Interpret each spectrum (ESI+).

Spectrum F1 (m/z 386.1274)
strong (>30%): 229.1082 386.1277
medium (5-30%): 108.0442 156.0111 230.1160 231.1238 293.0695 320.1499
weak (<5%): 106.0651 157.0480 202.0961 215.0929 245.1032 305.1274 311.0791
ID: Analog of Sulfapyrazole (Cc1cc(NS(=O)(=O)c2ccc(N)cc2)n(-c2ccccc2)n1); mass difference +57.0215, +C2H3NO. That gives C18H19N5O3S ([M+H]+). The scaffold is a hypothesis. Retention 4.5 min.
Peak formulas, by exact mass: 106.0651 C7H8N+; 108.0442 C6H6NO+; 156.0111 C6H6NO2S+; 215.0929 C11H11N4O+; 229.1082 C12H13N4O+; 230.1160 C12H14N4O+•; 231.1238 C12H15N4O+; 293.0695 C12H13N4O3S+ (loss of C6H7N); 386.1277 C18H20N5O3S+ precursor

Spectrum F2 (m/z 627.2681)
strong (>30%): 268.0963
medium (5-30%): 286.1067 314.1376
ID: Composition C36H39N2O8+; not identified further. Likely class: Coumarins and derivatives. Retention 4.7 min.
Peak formulas, by exact mass: 268.0963 C16H14NO3+; 286.1067 C16H16NO4+; 314.1376 C18H20NO4+
Structure candidates for C18H19NO4 [2M+H]+, most likely first: 30% Coumarin 314, CCOC(=O)c1cc2cc3c4c(c2oc1=O)CCCN4CCC3; 70% something else

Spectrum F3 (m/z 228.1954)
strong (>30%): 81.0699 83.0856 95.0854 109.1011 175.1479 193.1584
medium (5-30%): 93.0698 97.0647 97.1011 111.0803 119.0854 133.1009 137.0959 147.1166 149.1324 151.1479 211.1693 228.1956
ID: Composition C13H26NO2+; not identified further. Likely class: Fatty Acyls. Retention 4.6 min.
Peak formulas, by exact mass: 81.0699 C6H9+; 83.0856 C6H11+; 93.0698 C7H9+; 95.0854 C7H11+; 97.0647 C6H9O+; 97.1011 C7H13+; 109.1011 C8H13+; 111.0803 C7H11O+; 119.0854 C9H11+; 133.1009 C10H13+ (loss of C3H13NO2); 147.1166 C11H15+ (loss of C2H11NO2); 149.1324 C11H17+ (loss of C2H9NO2); 151.1479 C11H19+ (loss of C2H7NO2); 175.1479 C13H19+ (loss of 2 H2O + NH3); 193.1584 C13H21O+ (loss of H2O + NH3); 211.1693 C13H23O2+ (loss of NH3); 228.1956 C13H26NO2+ precursor

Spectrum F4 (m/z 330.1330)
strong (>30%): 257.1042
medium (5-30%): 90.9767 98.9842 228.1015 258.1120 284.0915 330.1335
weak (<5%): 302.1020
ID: Ion formula probably C18H20NO5+. Retention 4.6 min.
Peak formulas, by exact mass: 228.1015 C14H14NO2+; 257.1042 C15H15NO3+•; 258.1120 C15H16NO3+ (loss of C3H4O2); 284.0915 C16H14NO4+ (loss of C2H6O); 302.1020 C16H16NO5+ (loss of C2H4); 330.1335 C18H20NO5+ precursor

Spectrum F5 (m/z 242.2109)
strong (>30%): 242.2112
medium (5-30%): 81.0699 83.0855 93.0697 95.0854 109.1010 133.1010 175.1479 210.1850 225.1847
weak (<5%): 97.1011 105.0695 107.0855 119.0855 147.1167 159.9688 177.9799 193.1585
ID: Composition C14H28NO2+; not identified further. Retention 4.6 min.
Peak formulas, by exact mass: 81.0699 C6H9+; 83.0855 C6H11+; 93.0697 C7H9+; 95.0854 C7H11+; 97.1011 C7H13+; 105.0695 C8H9+; 107.0855 C8H11+; 109.1010 C8H13+; 119.0855 C9H11+; 133.1010 C10H13+; 147.1167 C11H15+ (loss of C3H13NO2); 175.1479 C13H19+ (loss of CH9NO2); 193.1585 C13H21O+ (loss of CH7NO); 210.1850 C13H24NO+ (loss of CH4O); 225.1847 C14H25O2+ (loss of NH3); 242.2112 C14H28NO2+ precursor

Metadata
Acquired on: Q Exactive
Sample metadata: run type: pooled QC
Dataset: Fungal Siderophores
